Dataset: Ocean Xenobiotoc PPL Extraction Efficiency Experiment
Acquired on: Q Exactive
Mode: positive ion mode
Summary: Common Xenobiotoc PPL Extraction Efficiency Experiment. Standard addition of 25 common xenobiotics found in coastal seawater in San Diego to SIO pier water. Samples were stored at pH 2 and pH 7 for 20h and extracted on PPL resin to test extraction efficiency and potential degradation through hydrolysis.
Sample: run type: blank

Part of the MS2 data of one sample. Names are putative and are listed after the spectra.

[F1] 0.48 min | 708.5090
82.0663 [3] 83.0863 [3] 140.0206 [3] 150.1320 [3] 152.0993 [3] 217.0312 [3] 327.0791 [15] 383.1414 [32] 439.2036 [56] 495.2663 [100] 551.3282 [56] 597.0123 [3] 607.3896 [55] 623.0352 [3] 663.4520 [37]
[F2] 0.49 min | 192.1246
83.0609 [8](C4H7N2+) 108.0558 [11](C5H6N3+) 109.0764 [32](C6H9N2+) 110.0717 [35](C5H8N3+) 111.0796 [21] 112.0873 [24](C5H10N3+) 122.0713 [9](C6H8N3+) 123.9646 [10] 124.0872 [15](C6H10N3+) 125.0824 [13](C5H9N4+) 128.0190 [9] 134.0713 [15](C7H8N3+) 136.0871 [10](C7H10N3+) 149.0823 [35](C7H9N4+) 150.0771 [8](C6H8N5+) 150.1024 [31](C8H12N3+) 151.0980 [50](C7H11N4+) 152.1059 [14](C7H12N4+•) 165.1134 [10](C8H13N4+) 169.0217 [12] 175.0983 [33](C9H11N4+) 192.1245 [100](precursor)
[F3] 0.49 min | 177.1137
81.0454 [5](C4H5N2+) 82.0532 [4] 83.0611 [7](C4H7N2+) 95.0611 [27](C5H7N2+) 96.0688 [8] 97.0768 [9](C5H9N2+) 107.0610 [6](C6H7N2+) 109.0767 [16](C6H9N2+) 110.0717 [6](C5H8N3+) 111.0922 [5](C6H11N2+) 119.0608 [4](C7H7N2+) 121.0763 [4](C7H9N2+) 122.0714 [15](C6H8N3+) 134.0715 [13](C7H8N3+) 135.0666 [4](C6H7N4+) 135.0761 [12] 135.0922 [5](C8H11N2+) 136.0880 [41](C7H10N3+) 137.0949 [18](C7H11N3+•) 150.1024 [11](C8H12N3+) 160.0870 [13](C9H10N3+) 177.1136 [100](precursor)
[F4] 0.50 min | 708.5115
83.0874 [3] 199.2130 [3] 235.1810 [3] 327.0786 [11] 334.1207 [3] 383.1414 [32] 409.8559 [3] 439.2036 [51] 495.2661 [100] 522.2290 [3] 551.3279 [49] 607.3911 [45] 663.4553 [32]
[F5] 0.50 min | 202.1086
79.0298 [8](C4H3N2+) 81.0452 [3] 93.0452 [9](C5H5N2+) 95.0609 [5](C5H7N2+) 107.0610 [3] 119.0609 [4](C7H7N2+) 120.0558 [19](C6H6N3+) 121.0638 [8] 122.0715 [3] 130.9669 [5] 134.0713 [12](C7H8N3+) 136.0871 [6](C7H10N3+) 160.0867 [4](C9H10N3+) 161.0136 [3] 161.0822 [100](C8H9N4+) 162.0904 [12](C8H10N4+•) 175.0979 [12](C9H11N4+) 178.9877 [5] 179.0067 [12] 179.0242 [5] 179.0928 [14] 202.1090 [58](precursor)
[F6] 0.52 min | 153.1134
81.0454 [1] 83.0609 [4](C4H7N2+) 84.0564 [2] 85.0766 [16](C4H9N2+) 89.0027 [2] 95.0609 [27](C5H7N2+) 96.0561 [2] 96.0687 [2] 97.0765 [4] 98.0718 [2] 109.0765 [9](C6H9N2+) 110.0717 [38](C5H8N3+) 111.0555 [1] 111.0798 [27] 111.0920 [30](C6H11N2+) 112.0509 [2] 112.0873 [100](C5H10N3+) 113.0952 [2] 125.0823 [2] 126.1028 [7](C6H12N3+) 136.0870 [42](C7H10N3+) 153.1134 [82](precursor)
[F7] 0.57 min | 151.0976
81.0452 [4](C4H5N2+) 82.0657 [3](C5H8N+) 83.0610 [11](C4H7N2+) 84.0564 [4](C3H6N3+) 85.0766 [3] 93.0452 [7](C5H5N2+) 95.0609 [2] 96.0561 [3] 97.0767 [2] 98.0718 [2] 107.0608 [3] 108.0561 [4](C5H6N3+) 109.0650 [2] 109.0764 [10](C6H9N2+) 110.0717 [66](C5H8N3+) 111.0795 [83] 122.0716 [2] 124.0872 [21](C6H10N3+) 127.9960 [2] 128.0192 [2] 134.0713 [18](C7H8N3+) 151.0977 [100](precursor)
[F8] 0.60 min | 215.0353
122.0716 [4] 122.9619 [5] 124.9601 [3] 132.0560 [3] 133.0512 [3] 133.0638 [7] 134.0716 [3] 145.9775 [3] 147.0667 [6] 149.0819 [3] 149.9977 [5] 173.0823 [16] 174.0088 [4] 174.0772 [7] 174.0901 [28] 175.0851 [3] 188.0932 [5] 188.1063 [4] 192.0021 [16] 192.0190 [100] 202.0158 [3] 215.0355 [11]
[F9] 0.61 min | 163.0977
80.0501 [2] 81.0454 [27](C4H5N2+) 82.0532 [20] 83.0611 [2] 95.0609 [14](C5H7N2+) 96.0688 [1] 97.0765 [16](C5H9N2+) 98.0718 [1] 105.0451 [3] 107.0609 [2] 108.0563 [2] 109.0764 [2] 110.0716 [5](C5H8N3+) 119.0607 [1] 120.0558 [4](C6H6N3+) 121.0763 [7](C7H9N2+) 122.0716 [80](C6H8N3+) 123.0794 [22](C6H9N3+•) 136.0871 [38](C7H10N3+) 140.0820 [6] 146.0714 [6](C8H8N3+) 163.0979 [100](precursor)
[F10] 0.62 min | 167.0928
82.0658 [2] 83.0610 [2] 84.0816 [1] 85.0767 [2] 97.0766 [2] 98.0719 [1] 109.0764 [8](C6H9N2+) 110.0718 [1] 110.0843 [2] 111.0920 [2] 112.0874 [2] 124.0871 [4] 125.0824 [100](C5H9N4+) 126.1027 [4] 138.1026 [2] 150.1027 [11] 167.0928 [10](precursor)
[F11] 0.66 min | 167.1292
82.0658 [4](C5H8N+) 83.0608 [5](C4H7N2+) 84.0815 [3] 85.0401 [4] 85.0767 [5](C4H9N2+) 97.0766 [4] 109.0402 [5] 109.0764 [25](C6H9N2+) 110.0842 [5] 111.0921 [5](C6H11N2+) 112.0872 [4] 124.0872 [11](C6H10N3+) 125.0824 [100](C5H9N4+) 125.1069 [4](C7H13N2+) 126.0665 [6] 126.0776 [35] 126.0859 [5] 126.1027 [11](C6H12N3+) 150.0659 [12] 150.0769 [4] 150.1026 [23](C8H12N3+) 167.1289 [31](precursor)
[F12] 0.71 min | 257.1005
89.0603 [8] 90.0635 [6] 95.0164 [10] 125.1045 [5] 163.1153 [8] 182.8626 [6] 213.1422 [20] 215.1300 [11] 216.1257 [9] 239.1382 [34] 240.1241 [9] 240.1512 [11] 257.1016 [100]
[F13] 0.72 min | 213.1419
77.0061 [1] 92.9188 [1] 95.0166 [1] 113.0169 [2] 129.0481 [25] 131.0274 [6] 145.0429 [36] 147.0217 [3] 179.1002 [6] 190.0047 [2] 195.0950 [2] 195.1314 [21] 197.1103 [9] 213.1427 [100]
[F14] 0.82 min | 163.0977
80.0500 [1] 81.0454 [17](C4H5N2+) 82.0532 [10] 83.0610 [3](C4H7N2+) 95.0609 [11](C5H7N2+) 97.0766 [5](C5H9N2+) 105.0338 [1] 105.0452 [2](C6H5N2+) 107.0606 [2] 108.0562 [2] 109.0761 [1] 110.0719 [5](C5H8N3+) 119.0607 [1] 120.0561 [4](C6H6N3+) 121.0762 [5](C7H9N2+) 122.0716 [52](C6H8N3+) 123.0795 [13](C6H9N3+•) 134.0710 [2] 136.0870 [19](C7H10N3+) 140.0819 [6] 146.0709 [6] 163.0979 [100](precursor)
[F15] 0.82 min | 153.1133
82.0658 [2] 83.0610 [5](C4H7N2+) 84.0563 [2] 85.0766 [16](C4H9N2+) 89.0026 [2] 94.0657 [3] 95.0609 [24](C5H7N2+) 96.0813 [2] 97.0768 [3] 98.0718 [3] 109.0763 [9](C6H9N2+) 110.0717 [42](C5H8N3+) 111.0560 [2] 111.0678 [4](C4H7N4+) 111.0797 [20] 111.0919 [29](C6H11N2+) 112.0873 [94](C5H10N3+) 124.0872 [2] 125.0823 [3] 126.1028 [7](C6H12N3+) 136.0870 [30](C7H10N3+) 153.1133 [100](precursor)
[F16] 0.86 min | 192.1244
83.0609 [16](C4H7N2+) 95.0610 [11](C5H7N2+) 98.0718 [7](C4H8N3+) 108.0560 [11](C5H6N3+) 109.0765 [31](C6H9N2+) 110.0716 [40](C5H8N3+) 111.0795 [20] 112.0872 [26](C5H10N3+) 122.0714 [11](C6H8N3+) 124.0873 [15](C6H10N3+) 134.0713 [23](C7H8N3+) 136.0871 [8](C7H10N3+) 138.1029 [12](C7H12N3+) 149.0823 [30](C7H9N4+) 150.1028 [29](C8H12N3+) 151.0117 [8] 151.0978 [53](C7H11N4+) 152.1056 [17](C7H12N4+•) 165.1127 [10] 169.0229 [16] 175.0979 [30](C9H11N4+) 192.1247 [100](precursor)
[F17] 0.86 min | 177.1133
82.0658 [4](C5H8N+) 83.0609 [4](C4H7N2+) 91.9387 [11] 95.0609 [20](C5H7N2+) 97.0765 [8](C5H9N2+) 107.0609 [4](C6H7N2+) 109.0766 [15](C6H9N2+) 109.9491 [6] 110.0717 [5](C5H8N3+) 111.0921 [4](C6H11N2+) 119.0608 [5](C7H7N2+) 121.0762 [4](C7H9N2+) 122.0718 [7](C6H8N3+) 134.0714 [13](C7H8N3+) 135.0764 [7] 135.0921 [4](C8H11N2+) 136.0874 [38](C7H10N3+) 137.0948 [16](C7H11N3+•) 150.1026 [10](C8H12N3+) 153.9750 [25] 160.0868 [11](C9H10N3+) 177.1135 [100](precursor)
[F18] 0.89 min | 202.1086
79.0297 [6](C4H3N2+) 93.0452 [10](C5H5N2+) 95.0611 [9](C5H7N2+) 97.0764 [5](C5H9N2+) 102.0918 [11] 107.0608 [5](C6H7N2+) 119.0607 [5](C7H7N2+) 120.0559 [25](C6H6N3+) 121.0641 [9] 134.0714 [17](C7H8N3+) 136.0869 [4](C7H10N3+) 137.9975 [5] 160.0871 [5](C9H10N3+) 161.0138 [9] 161.0822 [100](C8H9N4+) 162.0902 [22](C8H10N4+•) 175.0981 [19](C9H11N4+) 178.9881 [8] 179.0066 [22] 179.0240 [15] 179.0930 [18] 202.1088 [77](precursor)
[F19] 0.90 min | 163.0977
80.0503 [1] 81.0454 [24](C4H5N2+) 82.0532 [13] 83.0610 [2] 95.0609 [15](C5H7N2+) 97.0766 [9](C5H9N2+) 98.0718 [2] 105.0451 [3] 107.0605 [2] 108.0561 [2] 109.0762 [2] 110.0717 [4](C5H8N3+) 119.0606 [2] 120.0560 [4](C6H6N3+) 121.0763 [6](C7H9N2+) 122.0716 [73](C6H8N3+) 123.0794 [18](C6H9N3+•) 134.0715 [2] 136.0870 [31](C7H10N3+) 140.0819 [8] 146.0714 [6](C8H8N3+) 163.0979 [100](precursor)
[F20] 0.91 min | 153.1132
83.0610 [4](C4H7N2+) 84.0563 [2] 85.0766 [16](C4H9N2+) 94.0656 [2] 95.0609 [26](C5H7N2+) 96.0563 [1] 96.0687 [2] 97.0766 [4] 98.0716 [2] 109.0765 [9](C6H9N2+) 110.0717 [37](C5H8N3+) 111.0556 [1] 111.0797 [24] 111.0919 [25](C6H11N2+) 112.0873 [100](C5H10N3+) 113.0952 [1] 122.0715 [2] 124.0871 [1] 125.0823 [2] 126.1029 [6](C6H12N3+) 136.0870 [36](C7H10N3+) 153.1134 [83](precursor)
[F21] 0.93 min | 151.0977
81.0454 [4](C4H5N2+) 82.0658 [4](C5H8N+) 83.0610 [13](C4H7N2+) 84.0563 [4](C3H6N3+) 85.0766 [2] 93.0453 [7](C5H5N2+) 95.0607 [3] 96.0560 [2] 97.0764 [2] 98.0716 [2] 107.0610 [3] 108.0561 [2] 109.0648 [2] 109.0764 [12](C6H9N2+) 110.0717 [69](C5H8N3+) 111.0554 [1] 111.0795 [87] 122.0714 [3] 123.0668 [2] 124.0872 [24](C6H10N3+) 134.0714 [20](C7H8N3+) 151.0978 [100](precursor)
[F22] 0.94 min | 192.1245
81.0454 [8](C4H5N2+) 83.0610 [16](C4H7N2+) 95.0607 [9](C5H7N2+) 98.0719 [12](C4H8N3+) 108.0560 [8](C5H6N3+) 109.0764 [27](C6H9N2+) 110.0717 [49](C5H8N3+) 111.0796 [23] 112.0872 [26](C5H10N3+) 122.0716 [9](C6H8N3+) 124.0871 [23](C6H10N3+) 134.0714 [25](C7H8N3+) 136.0869 [12](C7H10N3+) 149.0822 [28](C7H9N4+) 150.1026 [28](C8H12N3+) 151.0116 [13] 151.0978 [56](C7H11N4+) 152.1056 [15](C7H12N4+•) 165.1133 [12](C8H13N4+) 169.0227 [9] 175.0979 [37](C9H11N4+) 192.1244 [100](precursor)
[F23] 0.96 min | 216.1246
81.0452 [8](C4H5N2+) 95.0608 [10](C5H7N2+) 97.0766 [14](C5H9N2+) 107.0607 [13](C6H7N2+) 110.0715 [8](C5H8N3+) 121.9665 [9] 122.0716 [12](C6H8N3+) 130.9664 [20] 134.0715 [40](C7H8N3+) 136.0871 [13](C7H10N3+) 148.0860 [16] 158.0712 [8](C9H8N3+) 173.0824 [8](C9H9N4+) 175.0300 [10] 175.0977 [58](C9H11N4+) 176.1054 [21](C9H12N4+•) 189.1133 [21](C10H13N4+) 193.0064 [15] 193.0225 [16] 193.0400 [12] 199.0985 [12](C11H11N4+) 216.1245 [100](precursor)
[F24] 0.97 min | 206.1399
83.0608 [13](C4H7N2+) 95.0610 [23](C5H7N2+) 97.0768 [22](C5H9N2+) 98.0717 [14](C4H8N3+) 109.0764 [24](C6H9N2+) 110.0717 [22](C5H8N3+) 112.0874 [35](C5H10N3+) 121.0763 [15](C7H9N2+) 122.0714 [27](C6H8N3+) 123.0918 [27](C7H11N2+) 124.0874 [32](C6H10N3+) 136.0862 [17] 138.1030 [17](C7H12N3+) 148.0871 [32](C8H10N3+) 151.0978 [13](C7H11N4+) 163.0977 [30](C8H11N4+) 164.0931 [50](C7H10N5+) 164.1181 [13](C9H14N3+) 165.1135 [41](C8H13N4+) 189.1134 [50](C10H13N4+) 191.1431 [25] 206.1401 [100](precursor)
[F25] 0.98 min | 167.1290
82.0657 [4] 83.0610 [4] 84.0814 [3] 85.0767 [4] 94.0533 [2] 95.0609 [2] 97.0766 [3] 98.0717 [3] 109.0764 [15](C6H9N2+) 110.0719 [3] 110.0844 [4] 111.0921 [5](C6H11N2+) 112.0874 [4](C5H10N3+) 123.0920 [3] 124.0872 [7](C6H10N3+) 125.0824 [100](C5H9N4+) 126.1028 [7](C6H12N3+) 134.0715 [5] 135.0793 [8] 138.1027 [3] 150.1026 [21](C8H12N3+) 167.1292 [25](precursor)

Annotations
F1 (708.5090): Unknown.
F2 (192.1246): Composition C9H14N5+; not identified further.
F3 (177.1137): Composition C9H13N4+; not identified further.
F4 (708.5115): No annotation.
F5 (202.1086): Composition C10H12N5+; not identified further.
F6 (153.1134): Composition C7H13N4+; not identified further.
F7 (151.0976): Composition C7H11N4+; not identified further.
F8 (215.0353): Unknown.
F9 (163.0977): Composition C8H11N4+; not identified further.
F10 (167.0928): Likely formula C7H10N4O ([M+H]+, ion C7H11N4O+). Likely class: Organonitrogen compounds.
Possible structures for C7H10N4O [M+H]+ (probability): CC(=O)Nc1nc(C)nc(C)n1 (in silico) 6% | CC(=O)Nc1nnc(C)c(C)n1 (in silico) 5% | N-[6-(methylamino)pyrimidin-4-yl]acetamide, CNc1cc(NC(C)=O)ncn1 4% | something else 85%
F11 (167.1292): Composition C8H15N4+; not identified further.
F12 (257.1005): Unknown.
F13 (213.1419): No annotation.
F14 (163.0977): Composition C8H11N4+; not identified further.
F15 (153.1133): Composition C7H13N4+; not identified further.
F16 (192.1244): Composition C9H14N5+; not identified further.
F17 (177.1133): Composition C9H13N4+; not identified further.
F18 (202.1086): Composition C10H12N5+; not identified further.
F19 (163.0977): Composition C8H11N4+; not identified further.
F20 (153.1132): Composition C7H13N4+; not identified further.
F21 (151.0977): Composition C7H11N4+; not identified further. Co-elutes with F22, which gives this ion as a fragment: possibly formed in the source.
F22 (192.1245): Composition C9H14N5+; not identified further.
F23 (216.1246): Composition C11H14N5+; not identified further.
F24 (206.1399): Composition C10H16N5+; not identified further.
F25 (167.1290): Composition C8H15N4+; not identified further.
